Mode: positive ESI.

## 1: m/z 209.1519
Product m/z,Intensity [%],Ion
105.069,100,C8H9+ (C5H12O2 lost)
79.054,37,C6H7+ (C7H14O2 lost)
91.054,37,C7H7+ (C6H14O2 lost)
81.069,30,C6H9+ (C7H12O2 lost)
67.054,28,C5H7+ (C8H14O2 lost)
93.069,28,C7H9+ (C6H12O2 lost)
55.056,27,
107.085,24,C8H11+ (C5H10O2 lost)
119.088,21,
77.039,19,C6H5+ (C7H16O2 lost)
-> Ion formula C13H21O2+; adduct and structure open. Retention time: 896 s.

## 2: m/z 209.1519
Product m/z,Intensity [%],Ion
91.053,100,C7H7+ (C6H14O2 lost)
105.071,91,C8H9+ (C5H12O2 lost)
79.054,59,C6H7+ (C7H14O2 lost)
77.038,45,C6H5+ (C7H16O2 lost)
55.053,39,C4H7+ (C9H14O2 lost)
81.072,27,
67.056,22,
93.071,20,C7H9+ (C6H12O2 lost)
119.083,14,
53.037,13,C4H5+ (C9H16O2 lost)
-> Ion formula C13H21O2+; adduct and structure open. Retention time: 896 s.

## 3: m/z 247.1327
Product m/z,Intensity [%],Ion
183.116,100,C14H15+ (CH2O2 + H2O lost)
211.110,40,C15H15O+ (2 H2O lost)
155.084,39,C12H11+ (C3H8O3 lost)
168.092,35,
229.121,35,C15H17O2+ (H2O lost)
93.070,31,C7H9+ (C8H10O3 lost)
137.058,23,C8H9O2+ (C7H10O lost)
143.084,21,C11H11+ (C4H8O3 lost)
91.054,18,C7H7+ (C8H12O3 lost)
157.100,17,C12H13+ (C3H6O3 lost)
-> Ion formula C15H19O3+; adduct and structure open. Retention time: 899 s.

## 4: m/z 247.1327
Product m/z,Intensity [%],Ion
91.054,100,C7H7+ (C8H12O3 lost)
153.069,84,C12H9+ (C3H10O3 lost)
77.039,48,C6H5+ (C9H14O3 lost)
155.084,46,C12H11+ (C3H8O3 lost)
141.069,45,C11H9+ (C4H10O3 lost)
128.061,43,
167.083,35,C13H11+ (C2H8O3 lost)
168.092,34,
142.076,33,
129.069,32,
-> Ion formula C15H19O3+; adduct and structure open. Retention time: 900 s.

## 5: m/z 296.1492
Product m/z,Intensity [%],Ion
107.086,100,C8H11+ (C7H11NO5 lost)
91.055,84,C7H7+
67.055,70,C5H7+
105.070,65,C8H9+ (C7H13NO5 lost)
79.054,43,C6H7+
119.083,34,
129.069,33,
109.100,33,
117.068,32,C9H9+ (C6H13NO5 lost)
131.084,28,
-> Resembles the [M+NH4]+ spectrum of 3-methylidene-4-[(E)-3-methyl-4-(4-methyl-5-oxooxolan-2-yl)but-2-enyl]oxolan-2-one (C=C1C(=O)OCC1CC=C(C)CC1CC(C)C(=O)O1, m/z 282.1700); the precursor differs by +O -H2. Formula C15H18O5, [M+NH4]+. The formula is firmer than the structure. Retention time: 901 s.

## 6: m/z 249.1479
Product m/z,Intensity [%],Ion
119.084,100,C9H11+ (C6H10O3 lost)
105.070,67,C8H9+ (C7H12O3 lost)
91.054,54,C7H7+ (C8H14O3 lost)
143.083,43,C11H11+ (C4H10O3 lost)
161.059,30,C10H9O2+ (C5H12O lost)
93.070,30,C7H9+ (C8H12O3 lost)
133.100,28,
81.070,26,C6H9+ (C9H12O3 lost)
156.089,26,
157.099,25,
-> C15H21O3+; most likely C15H20O3 as [M+H]+. No structure assigned. Retention time: 905 s.

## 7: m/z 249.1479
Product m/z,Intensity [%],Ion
91.055,100,C7H7+ (C8H14O3 lost)
105.070,86,C8H9+ (C7H12O3 lost)
119.084,63,C9H11+ (C6H10O3 lost)
77.038,39,C6H5+ (C9H16O3 lost)
55.055,38,C4H7+ (C11H14O3 lost)
79.055,35,C6H7+ (C9H14O3 lost)
128.061,33,
142.077,33,
129.068,31,
67.054,28,C5H7+ (C10H14O3 lost)
-> C15H21O3+; most likely C15H20O3 as [M+H]+. No structure assigned. Retention time: 906 s.

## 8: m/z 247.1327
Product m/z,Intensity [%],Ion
183.116,100,C14H15+ (CH2O2 + H2O lost)
231.137,83,
211.111,44,C15H15O+ (2 H2O lost)
155.084,40,C12H11+ (C3H8O3 lost)
229.120,39,C15H17O2+ (H2O lost)
168.092,37,
119.084,36,C9H11+ (C6H8O3 lost)
93.070,28,C7H9+ (C8H10O3 lost)
185.129,28,
157.099,28,C12H13+ (C3H6O3 lost)
-> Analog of parthenolide (C=C1C(=O)OC2C1CCC(C)=CCCC1(C)OC21); mass difference -2.0157, -H2. So [M+H]+ of C15H18O3. Treat the relationship as a lead only. Retention time: 906 s.

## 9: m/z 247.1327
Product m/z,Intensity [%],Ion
91.054,100,C7H7+ (C8H12O3 lost)
168.092,82,
155.084,80,C12H11+ (C3H8O3 lost)
119.084,72,C9H11+ (C6H8O3 lost)
105.069,63,C8H9+ (C7H10O3 lost)
93.070,54,C7H9+ (C8H10O3 lost)
143.083,53,C11H11+ (C4H8O3 lost)
153.069,50,C12H9+ (C3H10O3 lost)
183.115,49,C14H15+ (CH2O2 + H2O lost)
142.076,43,
-> Ion formula C15H19O3+; adduct and structure open. Retention time: 906 s.

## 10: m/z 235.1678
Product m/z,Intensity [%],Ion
179.142,100,C12H19O+ (C3H4O lost)
71.050,46,C4H7O+ (C11H16O lost)
95.085,46,C7H11+ (C8H12O2 lost)
107.086,45,C8H11+ (C7H12O2 lost)
151.112,37,C10H15O+ (C5H8O lost)
161.130,37,C12H17+ (C3H6O2 lost)
99.044,35,C5H7O2+ (C10H16 lost)
121.100,35,
93.070,34,C7H9+ (C8H14O2 lost)
119.084,31,C9H11+ (C6H12O2 lost)
-> Ion formula C15H23O2+; adduct and structure open. Retention time: 909 s.

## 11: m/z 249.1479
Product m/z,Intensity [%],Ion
231.137,100,C15H19O2+ (H2O lost)
185.132,69,C14H17+ (CH2O2 + H2O lost)
145.099,51,
119.084,47,C9H11+ (C6H10O3 lost)
157.100,45,C12H13+ (C3H8O3 lost)
213.127,40,C15H17O+ (2 H2O lost)
143.085,37,C11H11+ (C4H10O3 lost)
159.113,36,
203.141,33,C14H19O+ (CH2O2 lost)
249.148,32,C15H21O3+ (precursor)
-> Ion formula C15H21O3+; adduct and structure open. Retention time: 912 s.
Ranked candidates for C15H20O3 [M+H]+: 9% Damsin, C=C1C(=O)OC2C1CCC(C)C1CCC(=O)C12C; 8% parthenolide, C=C1C(=O)OC2C1CCC(C)=CCCC1(C)OC21; 83% none of these

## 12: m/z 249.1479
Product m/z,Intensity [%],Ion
105.069,100,C8H9+ (C7H12O3 lost)
119.084,79,C9H11+ (C6H10O3 lost)
91.055,66,C7H7+ (C8H14O3 lost)
145.100,53,
143.084,53,C11H11+ (C4H10O3 lost)
157.100,45,C12H13+ (C3H8O3 lost)
81.071,37,C6H9+ (C9H12O3 lost)
117.069,36,C9H9+ (C6H12O3 lost)
128.061,36,
129.069,35,
-> C15H21O3+; most likely C15H20O3 as [M+H]+. No structure assigned. Retention time: 912 s.

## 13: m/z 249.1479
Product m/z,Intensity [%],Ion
91.054,100,C7H7+ (C8H14O3 lost)
105.070,86,C8H9+ (C7H12O3 lost)
129.068,50,
119.084,42,C9H11+ (C6H10O3 lost)
128.060,42,
79.054,36,C6H7+ (C9H14O3 lost)
55.055,32,C4H7+ (C11H14O3 lost)
142.077,32,
117.069,31,C9H9+ (C6H12O3 lost)
115.054,31,C9H7+ (C6H14O3 lost)
-> C15H21O3+; most likely C15H20O3 as [M+H]+. No structure assigned. Retention time: 912 s.

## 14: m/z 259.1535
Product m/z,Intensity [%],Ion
125.094,100,C8H13O+ (C5H10O4 lost)
97.100,98,C7H13+ (C6H10O5 lost)
55.055,57,C4H7+
83.086,42,C6H11+ (C7H12O5 lost)
107.085,38,C8H11+ (C5H12O5 lost)
67.053,27,C5H7+ (C8H16O5 lost)
79.055,25,C6H7+ (C7H16O5 lost)
69.033,23,C4H5O+ (C9H18O4 lost)
121.100,23,
99.044,23,C5H7O2+ (C8H16O3 lost)
-> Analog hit: 2-[(2R,5S)-5-[(2S)-2-hydroxybutyl]oxolan-2-yl]propanoic acid | CCC(O)CC1CCC(C(C)C(=O)O)O1 | [M+H]+ | delta +42.0106 | +C2H2O. Likely C13H22O5, observed as [M+H]+. The link is tentative. Retention time: 913 s.

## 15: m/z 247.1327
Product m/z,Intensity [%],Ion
185.130,100,C14H17+ (CH2O3 lost)
231.136,60,
145.100,59,
143.085,56,C11H11+ (C4H8O3 lost)
213.125,50,
157.100,45,C12H13+ (C3H6O3 lost)
229.119,44,
173.095,39,C12H13O+ (C3H6O2 lost)
131.084,34,
183.115,33,C14H15+ (CH2O2 + H2O lost)
-> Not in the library, but it fragments like Damsin (C=C1C(=O)OC2C1CCC(C)C1CCC(=O)C12C) offset by -2.0157 = -H2. Formula C15H18O3, [M+H]+. Suggests two fewer hydrogens (one more ring or double bond). The scaffold is a hypothesis. Retention time: 915 s.

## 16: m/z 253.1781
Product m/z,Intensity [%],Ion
71.050,100,C4H7O+ (C11H18O2 lost)
91.054,43,C7H7+ (C8H18O3 lost)
99.044,37,C5H7O2+ (C10H18O lost)
119.084,24,C9H11+ (C6H14O3 lost)
105.069,21,C8H9+ (C7H16O3 lost)
79.055,19,
67.055,19,C5H7+ (C10H18O3 lost)
93.070,16,C7H9+ (C8H16O3 lost)
81.069,15,C6H9+ (C9H16O3 lost)
55.054,14,C4H7+ (C11H18O3 lost)
-> C15H25O3+; most likely C15H24O3 as [M+H]+. No structure assigned. Retention time: 918 s.

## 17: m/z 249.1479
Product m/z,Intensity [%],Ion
105.069,100,C8H9+ (C7H12O3 lost)
145.099,58,
143.084,54,C11H11+ (C4H10O3 lost)
91.054,54,C7H7+ (C8H14O3 lost)
119.085,52,C9H11+ (C6H10O3 lost)
131.084,47,
157.101,45,C12H13+ (C3H8O3 lost)
117.069,42,C9H9+ (C6H12O3 lost)
142.076,37,
129.068,37,
-> C15H21O3+; most likely C15H20O3 as [M+H]+. No structure assigned. Retention time: 919 s.

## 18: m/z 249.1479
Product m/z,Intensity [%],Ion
105.069,100,C8H9+ (C7H12O3 lost)
91.054,90,C7H7+ (C8H14O3 lost)
128.061,53,
79.054,48,C6H7+ (C9H14O3 lost)
129.068,45,
119.085,45,C9H11+ (C6H10O3 lost)
142.076,45,
117.069,38,C9H9+ (C6H12O3 lost)
77.039,37,C6H5+ (C9H16O3 lost)
143.084,36,C11H11+ (C4H10O3 lost)
-> C15H21O3+; most likely C15H20O3 as [M+H]+. No structure assigned. Likely class: Prenol lipids. Retention time: 919 s.

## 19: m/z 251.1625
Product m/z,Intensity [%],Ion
99.044,100,C5H7O2+ (C10H16O lost)
233.153,42,C15H21O2+ (H2O lost)
119.085,27,C9H11+ (C6H12O3 lost)
159.115,26,C12H15+ (C3H8O3 lost)
71.050,25,C4H7O+ (C11H16O2 lost)
251.162,25,C15H23O3+ (precursor)
187.147,21,C14H19+ (CH2O2 + H2O lost)
147.116,16,C11H15+ (C4H8O3 lost)
215.142,15,C15H19O+ (2 H2O lost)
85.065,15,C5H9O+ (C10H14O2 lost)
-> Ion formula C15H23O3+; adduct and structure open. Retention time: 919 s.

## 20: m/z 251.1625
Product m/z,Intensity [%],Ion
105.069,100,C8H9+ (C7H14O3 lost)
91.054,91,C7H7+ (C8H16O3 lost)
71.049,83,C4H7O+ (C11H16O2 lost)
119.085,64,C9H11+ (C6H12O3 lost)
79.054,38,C6H7+ (C9H16O3 lost)
93.069,32,C7H9+ (C8H14O3 lost)
131.085,32,
117.069,31,C9H9+ (C6H14O3 lost)
55.055,28,C4H7+ (C11H16O3 lost)
77.039,26,C6H5+ (C9H18O3 lost)
-> C15H23O3+; most likely C15H22O3 as [M+H]+. No structure assigned. Retention time: 920 s.
Ranked candidates for C15H22O3 [M+H]+: 9% Carabrone, C=C1C(=O)OC2CC3(C)C(CCC(C)O)C3CC12; 4% CC(=O)C=CC1C(C2(C)CCC(=O)O2)CC1(C)C; 87% none of these

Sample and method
Organism or sample type: Sarcandra hainanensis
Instrument: 6520B Q-TOF LC/MS
This injection: material: plant extract
Data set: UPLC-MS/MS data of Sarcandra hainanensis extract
